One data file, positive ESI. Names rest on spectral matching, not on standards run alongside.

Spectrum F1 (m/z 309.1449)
strong (>30%): 175.0868 [C10H11N2O+] 81.0332 [C5H5O+]
medium (5-30%): 69.0332 [C4H5O+] 71.0489 [C4H7O+] 291.1348 [C15H19N2O4+ loss of H2O] 99.0439 [C5H7O2+] 159.0914 [C10H11N2+]
weak (<5%): 309.1445 [C15H21N2O5+ precursor] 217.0979 189.1014
ID: C15H21N2O5+; most likely C15H20N2O5 as [M+H]+. No structure assigned. It comes off at 4.2 min.
Possible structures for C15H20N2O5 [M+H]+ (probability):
  Cc1cc2ncc(=O)n(CC(O)C(O)C(O)CO)c2cc1C 0.44
  other 0.56

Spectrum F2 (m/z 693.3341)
strong (>30%): 693.3347 [C32H46N8NaO8+ precursor] 622.2974 551.2598 279.1349
medium (5-30%): 576.2914 217.1338 [C13H17N2O+] 505.2569 494.2422 448.2330 523.2485 [C21H36N6NaO8+]
ID: C32H46N8NaO8+; most likely C32H46N8O8 as [M+Na]+. No structure assigned. Class: Polypeptides. This ion alone may not settle the call. It comes off at 4.7 min.

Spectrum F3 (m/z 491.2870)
strong (>30%): 70.0650 [C4H8N+] 233.1285 [C13H17N2O2+] 136.0757 [C8H10NO+] 183.1493 [C10H19N2O+] 281.1498 [C14H21N2O4+]
medium (5-30%): 211.1441 [C11H19N2O2+] 378.2022 [C19H28N3O5+] 261.1233 [C14H17N2O3+] 86.0962 [C5H12N+] 491.2845 [C25H39N4O6+ precursor]
ID: C25H39N4O6+; most likely C25H38N4O6 as [M+H]+. No structure assigned. Class: Polypeptides. It comes off at 4.2 min.
Possible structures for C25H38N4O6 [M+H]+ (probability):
  CCC(C)C(N)C(=O)N1CCCC1C(=O)NC(Cc1ccc(O)cc1)C(=O)NC(C(=O)O)C(C)C (in silico) 0.22
  other 0.78

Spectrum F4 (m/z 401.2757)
strong (>30%): 86.0962 [C5H12N+] 129.1021 [C6H13N2O+]
medium (5-30%): 72.0805 [C4H10N+] 245.1862 [C12H25N2O3+] 70.0649 [C4H8N+] 157.0970 [C7H13N2O2+]
weak (<5%): 143.1175 [C7H15N2O+] 120.0801 132.1019 270.1807
ID: C19H37N4O5+; most likely C19H36N4O5 as [M+H]+. No structure assigned. Class: Polypeptides. It comes off at 4.5 min.
Possible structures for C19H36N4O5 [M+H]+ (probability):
  CC(C)CC(NC(=O)C(CC(C)C)NC(=O)C(NC(=O)CN)C(C)C)C(=O)O (in silico) 0.09
  CCC(C)C(NC(=O)C(NC(=O)CN)C(C)C)C(=O)NC(CC(C)C)C(=O)O (in silico) 0.03
  other 0.88

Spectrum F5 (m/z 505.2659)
strong (>30%): 263.1396 [C14H19N2O3+] 70.0650 [C4H8N+]
medium (5-30%): 86.0963 [C5H12N+] 215.1403 279.1346 [C14H19N2O4+] 415.9327 131.9590 164.8782
weak (<5%): 218.1636
ID: C25H37N4O7+; most likely C25H36N4O7 as [M+H]+. No structure assigned. It comes off at 4.6 min.

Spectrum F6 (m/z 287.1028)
strong (>30%): 151.0503 [C7H7N2O2+] 195.0917 [C13H11N2+ loss of C2H4O4]
medium (5-30%): 91.0543 [C7H7+] 95.0603 [C5H7N2+] 123.0553 [C6H7N2O+] 106.0526 196.0994 80.0494 [C5H6N+] 105.0447 [C6H5N2+] 107.0603 [C6H7N2+]
ID: C15H15N2O4+; most likely C15H14N2O4 as [M+H]+. No structure assigned. It comes off at 4.5 min.

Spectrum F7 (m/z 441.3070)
strong (>30%): 229.1548 [C11H21N2O3+] 70.0650 [C4H8N+]
medium (5-30%): 86.0962 [C5H12N+] 185.1648 [C10H21N2O+] 120.0807 [C8H10N+] 230.1290 [C13H16N3O+] 72.0806 [C4H10N+] 166.0856 [C9H12NO2+]
weak (<5%): 231.1139 84.0443
ID: C22H41N4O5+; most likely C22H40N4O5 as [M+H]+. No structure assigned. It comes off at 4.5 min.

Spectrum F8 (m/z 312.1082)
strong (>30%): 183.0655 [C9H11O4+]
medium (5-30%): 84.0442 [C4H6NO+] 182.0444 [C8H8NO4+] 113.0595 [C6H9O2+] 182.0817 [C9H12NO3+] 130.0643 [C9H8N+] 136.0395 [C7H6NO2+] 312.1080 [C14H18NO7+ precursor] 220.0973 [C12H14NO3+ loss of C2H4O4] 108.0446 [C6H6NO+]
ID: C14H18NO7+; most likely C14H17NO7 as [M+H]+. No structure assigned. Class: Carboxylic acids and derivatives. It comes off at 4.7 min.

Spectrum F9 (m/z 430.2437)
strong (>30%): 216.1233 [C10H18NO4+]
medium (5-30%): 123.1167 [C9H15+] 159.0650 [C7H11O4+] 115.0388 [C5H7O3+] 84.0805 [C5H10N+] 70.0649 [C4H8N+] 81.0695 [C6H9+] 86.0961 [C5H12N+] 102.0912 [C5H12NO+] 176.0916 [C7H14NO4+]
ID: The ion is C21H36NO8+. Class: Carboxylic acids and derivatives. It comes off at 4.5 min.

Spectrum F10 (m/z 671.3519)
strong (>30%): 501.2458 [C24H33N6O6+] 256.1447 [C15H18N3O+] 284.1400 [C16H18N3O2+] 341.1610 [C18H21N4O3+] 125.0710 [C6H9N2O+]
medium (5-30%): 412.1983 [C21H26N5O4+] 159.0918 [C10H11N2+] 582.3036 [C29H40N7O6+ loss of C3H7NO2] 315.1454 [C16H19N4O3+] 404.1936 [C19H26N5O5+]
ID: C32H47N8O8+; most likely C32H46N8O8 as [M+H]+. No structure assigned. Class: Polypeptides. It comes off at 4.7 min.

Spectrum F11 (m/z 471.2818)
strong (>30%): 229.1550 [C11H21N2O3+] 70.0649 [C4H8N+]
medium (5-30%): 86.0963 [C5H12N+] 215.1382 [C10H19N2O3+] 197.1272 243.1362 80.1096
ID: The ion is C22H39N4O7+. It comes off at 4.4 min.

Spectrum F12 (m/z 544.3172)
strong (>30%): 183.1495 [C10H19N2O+] 360.1951 [C16H30N3O4S+] 211.1443 [C11H19N2O2+]
medium (5-30%): 86.0963 [C5H12N+] 263.1426 282.1815 [C14H24N3O3+] 157.1336 [C8H17N2O+]
weak (<5%): 185.1291 [C9H17N2O2+] 141.1021 431.2377
ID: C25H46N5O6S+; most likely C25H45N5O6S as [M+H]+. No structure assigned. It comes off at 4.3 min.
Possible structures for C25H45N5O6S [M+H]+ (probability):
  CCC(C)C(N)C(=O)NC(C)C(=O)N1CCCC1C(=O)NC(C(=O)NC(CCSC)C(=O)O)C(C)CC (in silico) 0.05
  CCC(C)C(N)C(=O)NC(C)C(=O)N1CCCC1C(=O)NC(CC(C)C)C(=O)NC(CCSC)C(=O)O (in silico) 0.04
  CSCCC(NC(=O)C(CC(C)C)NC(=O)C1CCCN1C(=O)C(C)NC(=O)C(N)CC(C)C)C(=O)O (in silico) 0.03
  other 0.88

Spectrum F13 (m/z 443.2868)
strong (>30%): 229.1550 [C11H21N2O3+] 70.0649 [C4H8N+] 86.0961 [C5H12N+]
medium (5-30%): 171.1127 [C8H15N2O2+] 187.1441 [C9H19N2O2+] 183.1495 [C10H19N2O+] 199.1078 [C9H15N2O3+] 169.1332 [C9H17N2O+] 211.1446 [C11H19N2O2+] 245.1867 [C12H25N2O3+]
ID: C21H39N4O6+; most likely C21H38N4O6 as [M+H]+. No structure assigned. It comes off at 4.3 min.

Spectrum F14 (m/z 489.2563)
strong (>30%): 201.1234 [C9H17N2O3+] 243.1343 [C11H19N2O4+]
medium (5-30%): 197.1283 [C10H17N2O2+] 86.0964 [C5H12N+] 229.1185 [C10H17N2O4+] 70.0651 [C4H8N+] 229.1555 [C11H21N2O3+] 84.0443 [C4H6NO+] 102.0549 [C4H8NO2+] 132.1018 [C6H14NO2+]
ID: C21H37N4O9+; most likely C21H36N4O9 as [M+H]+. No structure assigned. Class: Polypeptides. It comes off at 4.3 min.

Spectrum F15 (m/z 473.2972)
strong (>30%): 86.0961 [C5H12N+] 215.1392 [C10H19N2O3+]
medium (5-30%): 231.1704 [C11H23N2O3+] 243.1341 [C11H19N2O4+] 72.0805 [C4H10N+] 70.0650 [C4H8N+] 197.1279 [C10H17N2O2+] 201.1228 [C9H17N2O3+] 84.0803 [C5H10N+] 120.0808 [C8H10N+]
ID: The ion is C22H41N4O7+. It comes off at 4.4 min.

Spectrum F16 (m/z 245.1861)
strong (>30%): 86.0962 [C5H12N+]
medium (5-30%): 120.0807 [C8H10N+] 70.0649 [C4H8N+] 55.0541 [C4H7+] 97.1010 [C7H13+] 98.0598 [C5H8NO+] 125.0959 [C8H13O+]
weak (<5%): 154.0738 83.0853 57.0333
ID: The ion is C12H25N2O3+. May be an in-source fragment. It comes off at 4.6 min.

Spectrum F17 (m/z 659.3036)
strong (>30%): 302.1503 [C16H20N3O3+]
medium (5-30%): 417.1778 86.0961 [C5H12N+] 205.0968 [C11H13N2O2+] 188.0706 [C11H10NO2+] 185.0918 [C8H13N2O3+] 159.0907 [C10H11N2+] 213.0867 [C9H13N2O4+] 243.1335 [C11H19N2O4+]
weak (<5%): 215.1398 [C10H19N2O3+]
ID: C31H43N6O10+; most likely C31H42N6O10 as [M+H]+. No structure assigned. Class: Polypeptides. It comes off at 4.5 min.

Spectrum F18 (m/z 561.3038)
strong (>30%): 217.1340 [C13H17N2O+] 376.2242 245.1290 [C14H17N2O2+] 279.1713 [C15H23N2O3+]
medium (5-30%): 120.0809 [C8H10N+] 283.1405 [C12H19N4O4+] 158.0923 [C6H12N3O2+] 224.1045 86.0962 [C5H12N+] 141.0663 [C6H9N2O2+]
ID: C27H41N6O7+; most likely C27H40N6O7 as [M+H]+. No structure assigned. Class: Polypeptides. It comes off at 4.6 min.

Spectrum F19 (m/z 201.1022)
strong (>30%): 159.0916 [C10H11N2+ loss of C2H2O] 132.0807 [C9H10N+ loss of C3H3NO]
medium (5-30%): 130.0651 [C9H8N+ loss of C3H5NO] 142.0652 [C10H8N+ loss of C2H5NO] 160.0758 [C10H10NO+ loss of C2H3N]
weak (<5%): 115.0542 [C9H7+ loss of C3H6N2O] 158.0838 117.0573 118.0651 201.1023 [C12H13N2O+ precursor]
ID: The ion is C12H13N2O+. It comes off at 4.5 min.

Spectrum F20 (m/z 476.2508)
strong (>30%): 159.0916 [C10H11N2+]
medium (5-30%): 301.1548 [C17H21N2O3+] 318.1816 [C17H24N3O3+] 70.0650 [C4H8N+] 187.0868 [C11H11N2O+] 229.1552 [C11H21N2O3+] 230.1583 130.0649 [C9H8N+] 144.0809 [C10H10N+] 327.1455 [C17H19N4O3+]
ID: C23H34N5O6+; most likely C23H33N5O6 as [M+H]+. No structure assigned. Class: Polypeptides. It comes off at 4.7 min.

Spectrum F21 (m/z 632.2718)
strong (>30%): 191.0816 [C10H11N2O2+] 136.0758 [C8H10NO+] 322.1551 [C19H20N3O2+] 350.1509 283.1300 265.1189 [C13H17N2O4+] 159.0918 [C10H11N2+]
medium (5-30%): 130.0650 [C9H8N+] 182.0817 [C9H12NO3+] 187.0871 [C11H11N2O+]
ID: C33H38N5O8+; most likely C33H37N5O8 as [M+H]+. No structure assigned. It comes off at 4.3 min.
Possible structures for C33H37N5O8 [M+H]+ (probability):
  CC(O)C(NC(=O)C(Cc1c[nH]c2ccccc12)NC(=O)C(N)Cc1ccc(O)cc1)C(=O)NC(Cc1ccc(O)cc1)C(=O)O (in silico) 0.11
  other 0.89

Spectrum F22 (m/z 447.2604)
strong (>30%): 70.0649 [C4H8N+] 141.1022 [C7H13N2O+] 120.0807 [C8H10N+] 169.0974 [C8H13N2O2+] 217.1340 [C13H17N2O+]
medium (5-30%): 279.1712 [C15H23N2O3+] 245.1291 [C14H17N2O2+] 316.1670 376.2246 86.0961 [C5H12N+]
ID: C23H35N4O5+; most likely C23H34N4O5 as [M+H]+. No structure assigned. Class: Polypeptides. It comes off at 4.5 min.

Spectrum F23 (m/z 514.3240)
strong (>30%): 229.1550 [C11H21N2O3+] 70.0648 [C4H8N+]
medium (5-30%): 86.0961 [C5H12N+] 268.1655 [C13H22N3O3+]
weak (<5%): 342.2391 183.1498 155.0815 213.1245 286.1757
ID: C24H44N5O7+; most likely C24H43N5O7 as [M+H]+. No structure assigned. Class: Polypeptides. It comes off at 4.5 min.

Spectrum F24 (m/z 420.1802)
strong (>30%): 86.0961 [C5H12N+] 198.1125 [C10H16NO3+] 132.1018 [C6H14NO2+] 244.1185 [C11H18NO5+] 104.0526 [C4H10NS+] 261.1450 [C11H21N2O5+]
medium (5-30%): 130.0498 [C5H8NO3+] 271.0754 [C11H15N2O4S+] 84.0442 [C4H6NO+] 86.0598 [C4H8NO+]
ID: C17H30N3O7S+; most likely C17H29N3O7S as [M+H]+. No structure assigned. Class: Carboxylic acids and derivatives. It comes off at 4.6 min.

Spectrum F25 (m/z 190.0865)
strong (>30%): 120.0807 [C8H10N+ loss of C3H2O2]
medium (5-30%): 130.0653 [C9H8N+ loss of C2H4O2] 144.0809 [C10H10N+ loss of CH2O2] 103.0541 [C8H7+ loss of C3H5NO2] 118.0646 [C8H8N+ loss of C3H4O2]
weak (<5%): 79.0543 [C6H7+] 90.9474 118.9634 72.9371 117.0698
ID: The ion is C11H12NO2+. It comes off at 4.3 min.
Possible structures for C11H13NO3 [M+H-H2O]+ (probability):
  N-acetylphenylalanine, CC(=O)NC(Cc1ccccc1)C(=O)O 0.30
  other 0.70

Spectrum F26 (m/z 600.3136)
strong (>30%): 430.2091 [C21H28N5O5+] 284.1399 [C16H18N3O2+] 256.1446 [C15H18N3O+] 125.0708 [C6H9N2O+]
medium (5-30%): 159.0916 [C10H11N2+] 333.1559 [C16H21N4O4+] 316.1294 341.1606 143.1179 [C7H15N2O+] 268.1662 [C13H22N3O3+]
ID: C29H42N7O7+; most likely C29H41N7O7 as [M+H]+. No structure assigned. Class: Polypeptides. It comes off at 4.7 min.

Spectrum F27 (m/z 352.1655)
strong (>30%): 159.0917 [C10H11N2+ tryptophan immonium] 144.0809 [C10H10N+] 130.0651 [C9H8N+ indolylmethyl (quinolinium)]
medium (5-30%): 132.0808 [C9H10N+ (piece *Cc1c[nH]c2ccccc12)] 170.0603 [C11H8NO+] 120.0807 [C8H10N+ phenylalanine immonium] 146.0601 [C9H8NO+]
weak (<5%): 335.1401 [C20H19N2O3+ loss of NH3] 160.0757 [C10H10NO+]
ID: Neutral formula C20H21N3O3 ([M+H]+); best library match Trp-Phe, SMILES NC(Cc1c[nH]c2ccccc12)C(=O)NC(Cc1ccccc1)C(=O)O. It comes off at 4.7 min.

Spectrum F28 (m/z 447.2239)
strong (>30%): 86.0961 [C5H12N+] 188.0706 [C11H10NO2+] 215.1396 [C10H19N2O3+] 70.0648
medium (5-30%): 243.1340 [C11H19N2O4+] 201.1236 205.0977 [C11H13N2O2+] 130.0652 [C9H8N+] 316.1306 159.0919 [C10H11N2+]
ID: Level 3: C22H30N4O6 | [M+H]+ | Neogen or isomer | CCC(C)C(N)C(=O)NC(CCC(=O)O)C(=O)NC(Cc1c[nH]c2ccccc12)C(=O)O. It comes off at 4.4 min.

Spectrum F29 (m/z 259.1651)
strong (>30%): 88.1120 [C5H14N+] 130.0499 [C5H8NO3+] 98.0600 [C5H8NO+] 84.0443 [C4H6NO+]
medium (5-30%): 154.1226 [C9H16NO+] 171.1492 [C9H19N2O+ loss of C3H4O3] 153.1385 [C9H17N2+] 200.1279 [C10H18NO3+ loss of C2H5NO] 71.0855 [C5H11+] 199.1438 [C10H19N2O2+ loss of C2H4O2]
ID: C12H23N2O4+; most likely C12H22N2O4 as [M+H]+. No structure assigned. Class: Carboxylic acids and derivatives. It comes off at 4.4 min.
Possible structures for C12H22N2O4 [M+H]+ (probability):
  CCCCCNC(=O)CCC(NC(C)=O)C(=O)O (in silico) 0.09
  CC(=O)NC(CCC(=O)NCCC(C)C)C(=O)O (in silico) 0.04
  other 0.87

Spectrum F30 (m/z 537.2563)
strong (>30%): 231.1133 [C13H15N2O2+] 243.1343 [C11H19N2O4+] 249.1237 [C13H17N2O3+] 102.0549 [C4H8NO2+] 120.0809 [C8H10N+] 197.1286 [C10H17N2O2+] 84.0444 [C4H6NO+]
medium (5-30%): 86.0964 [C5H12N+] 259.1078 [C14H15N2O3+] 277.1191 [C14H17N2O4+]
ID: C25H37N4O9+; most likely C25H36N4O9 as [M+H]+. No structure assigned. Class: Polypeptides. It comes off at 4.6 min.
Possible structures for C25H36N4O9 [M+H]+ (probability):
  CCC(C)C(NC(=O)C(CCC(=O)O)NC(=O)C(CCC(=O)O)NC(=O)C(N)Cc1ccccc1)C(=O)O 0.11
  CC(C)CC(NC(=O)C(CCC(=O)O)NC(=O)C(Cc1ccccc1)NC(=O)C(N)CCC(=O)O)C(=O)O (in silico) 0.05
  CCC(C)C(NC(=O)C(CCC(=O)O)NC(=O)C(Cc1ccccc1)NC(=O)C(N)CCC(=O)O)C(=O)O (in silico) 0.03
  CC(C)CC(NC(=O)C(CCC(=O)O)NC(=O)C(CCC(=O)O)NC(=O)C(N)Cc1ccccc1)C(=O)O (in silico) 0.03
  other 0.78

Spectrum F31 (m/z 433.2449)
strong (>30%): 70.0649 [C4H8N+] 229.1552 [C11H21N2O3+]
medium (5-30%): 127.0864 [C6H11N2O+] 86.0961 [C5H12N+] 120.0808 [C8H10N+] 155.0810 [C7H11N2O2+] 286.1769 183.1496 [C10H19N2O+] 177.1017 [C10H13N2O+] 217.1359
ID: C22H33N4O5+; most likely C22H32N4O5 as [M+H]+. No structure assigned. It comes off at 4.5 min.
Possible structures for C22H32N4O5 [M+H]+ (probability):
  CCC(C)C(NC(=O)C1CCCN1C(=O)C(Cc1ccccc1)NC(=O)CN)C(=O)O (in silico) 0.09
  CC(C)CC(NC(=O)C1CCCN1C(=O)C(Cc1ccccc1)NC(=O)CN)C(=O)O (in silico) 0.04
  other 0.87

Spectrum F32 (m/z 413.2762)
strong (>30%): 70.0649 [C4H8N+] 229.1552 [C11H21N2O3+] 86.0963 [C5H12N+]
medium (5-30%): 187.1083 [C8H15N2O3+] 183.1495 [C10H19N2O+] 331.1053 157.1338 [C8H17N2O+] 141.1028 [C7H13N2O+] 169.0975 [C8H13N2O2+] 332.0907
ID: C20H37N4O5+; most likely C20H36N4O5 as [M+H]+. No structure assigned. It comes off at 4.2 min.

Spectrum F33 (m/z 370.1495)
strong (>30%): 223.0968 [C12H15O4+] 72.0805 [C4H10N+] 114.0913 [C6H12NO+] 156.0655 [C7H10NO3+]
medium (5-30%): 116.0706 [C5H10NO2+] 227.1758 84.0442 [C4H6NO+] 86.0961 [C5H12N+] 128.1069 [C7H14NO+] 70.0650 [C4H8N+]
ID: Ion formula probably C17H24NO8+. It comes off at 4.6 min.

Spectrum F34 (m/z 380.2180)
strong (>30%): 187.1442 [C9H19N2O2+]
medium (5-30%): 86.0961 [C5H12N+] 101.0707 [C4H9N2O+] 120.0806 [C8H10N+] 74.0597 [C3H8NO+] 221.1289 [C12H17N2O2+] 215.1391 [C10H19N2O3+] 84.0441 [C4H6NO+]
weak (<5%): 143.1180 [C7H15N2O+] 166.0861
ID: C19H30N3O5+; most likely C19H29N3O5 as [M+H]+. No structure assigned. Class: Polypeptides. It comes off at 4.3 min.
Possible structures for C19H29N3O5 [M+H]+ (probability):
  Thr-Ile-Phe, CCC(C)C(NC(=O)C(N)C(C)O)C(=O)NC(Cc1ccccc1)C(=O)O 0.44
  Thr-Leu-Phe, CC(C)CC(NC(=O)C(N)C(C)O)C(=O)NC(Cc1ccccc1)C(=O)O 0.07
  other 0.49

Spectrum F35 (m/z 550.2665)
strong (>30%): 217.1187 [C9H17N2O4+]
medium (5-30%): 175.0868 [C10H11N2O+] 120.0807 [C8H10N+] 306.1609 334.1560
weak (<5%): 187.0867 [C11H11N2O+] 159.0917 199.1077 132.0806 147.0918
ID: C29H36N5O6+; most likely C29H35N5O6 as [M+H]+. No structure assigned. Class: Polypeptides. It comes off at 4.4 min.
Possible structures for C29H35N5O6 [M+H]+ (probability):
  CC(O)C(NC(=O)C1CCCN1C(=O)C(Cc1c[nH]c2ccccc12)NC(=O)C(N)Cc1ccccc1)C(=O)O (in silico) 0.21
  other 0.79

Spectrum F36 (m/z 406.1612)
strong (>30%): 217.0822 [C8H13N2O5+]
medium (5-30%): 378.1660 [C18H24N3O6+ loss of CO] 348.1556 [C17H22N3O5+ loss of C2H2O2] 173.0559 [C6H9N2O4+] 162.0914 [C10H12NO+] 144.0809 [C10H10N+] 199.0711 [C8H11N2O4+] 360.1555 [C18H22N3O5+ loss of CH2O2]
weak (<5%): 129.0659 [C5H9N2O2+] 130.0501 [C5H8NO3+]
ID: The ion is C19H24N3O7+. Class: Carboxylic acids and derivatives. It comes off at 4.7 min.

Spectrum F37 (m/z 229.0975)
strong (>30%): 159.0918 [C10H11N2+ loss of C3H2O2] 70.0649 [C4H8N+] 170.0604 [C11H8NO+ loss of C2H5NO] 169.0764 [C11H9N2+ loss of C2H4O2]
medium (5-30%): 132.0808 [C9H10N+ loss of C4H3NO2] 187.0870 [C11H11N2O+ loss of C2H2O] 183.0923 [C12H11N2+ loss of CH2O2] 86.0962 154.9818 201.1029 [C12H13N2O+ loss of CO]
ID: The ion is C13H13N2O2+. Class: Carboxylic acids and derivatives. It comes off at 4.5 min.

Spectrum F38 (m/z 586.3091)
strong (>30%): 229.1552 [C11H21N2O3+]
medium (5-30%): 344.1818 [C15H26N3O6+] 197.1287 [C10H17N2O2+] 185.0924 [C8H13N2O3+] 215.1395 [C10H19N2O3+] 86.0965 [C5H12N+] 340.1510 [C15H22N3O6+] 213.0872 [C9H13N2O4+]
weak (<5%): 225.1238 [C11H17N2O3+] 88.0394
ID: C26H44N5O10+; most likely C26H43N5O10 as [M+H]+. No structure assigned. Class: Polypeptides. It comes off at 4.1 min.

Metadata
Source: Amycolatopsis japonicum
Mass spectrometer: Orbitrap ID-X
Preparation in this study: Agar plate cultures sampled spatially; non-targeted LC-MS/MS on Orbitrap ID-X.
Setting: agar plate
Title: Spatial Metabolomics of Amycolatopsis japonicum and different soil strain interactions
